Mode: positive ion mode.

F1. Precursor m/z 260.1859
m/z 179.1068: 100 = C11H15O2+ (C2H11NO2 lost)
m/z 165.0912: 99 = C10H13O2+ (C3H13NO2 lost)
m/z 183.1019: 88 = C10H15O3+ (C3H11NO lost)
m/z 225.1127: 81
m/z 127.0754: 81 = C7H11O2+
m/z 197.1173: 75 = C11H17O3+ (C2H9NO lost)
m/z 123.0806: 58 = C8H11O+
m/z 243.1238: 48
m/z 99.0442: 42 = C5H7O2+
m/z 151.1118: 40 = C10H15O+
Result: Composition C13H26NO4+; not identified further. Estimated probability 0.98. Elutes at 4.9 min.

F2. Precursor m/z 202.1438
m/z 167.1067: 100 = C10H15O2+ (H2O + NH3 lost)
m/z 149.0962: 89 = C10H13O+ (2 H2O + NH3 lost)
m/z 184.1333: 31 = C10H18NO2+ (H2O lost)
m/z 107.0856: 26 = C8H11+ (C2H9NO3 lost)
m/z 185.1172: 26 = C10H17O3+ (NH3 lost)
m/z 121.1012: 24
m/z 131.0856: 12 = C10H11+ (H9NO3 lost)
m/z 125.0961: 11 = C8H13O+ (C2H7NO2 lost)
m/z 120.0889: 11
m/z 138.0995: 11
Result: Composition C10H20NO3+; not identified further. Class: Lactones. Estimated probability 1.00. Elutes at 4.9 min.

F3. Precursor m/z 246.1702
m/z 211.1339: 100 = C12H19O3+ (H2O + NH3 lost)
m/z 201.1124: 67 = C10H17O4+ (C2H7N lost)
m/z 193.1231: 40 = C12H17O2+ (2 H2O + NH3 lost)
m/z 151.1121: 36 = C10H15O+ (C2H9NO3 lost)
m/z 151.0756: 36 = C9H11O2+ (C3H13NO2 lost)
m/z 155.0708: 34
m/z 211.0986: 33
m/z 133.1015: 32
m/z 109.0650: 32 = C7H9O+
m/z 246.1707: 32 = C12H24NO4+ precursor
Result: Likely formula C12H20O4 ([M+NH4]+, ion C12H24NO4+). Estimated probability 0.94. Elutes at 4.9 min.
Ranked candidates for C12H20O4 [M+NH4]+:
  3-(5,6-dihydroxyheptyl)-4-methyl-2H-furan-5-one, CC1=C(CCCCC(O)C(C)O)COC1=O 0.20
  none of these 0.80

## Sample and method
Source given for the study: Ocean Environmental Samples
MS platform: Q Exactive
Study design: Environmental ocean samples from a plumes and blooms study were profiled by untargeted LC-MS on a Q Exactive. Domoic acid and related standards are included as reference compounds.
Method: Q Exactive LC-MS
Dataset: 220420 PlumesBlooms EnvMetabOrbi
Accession: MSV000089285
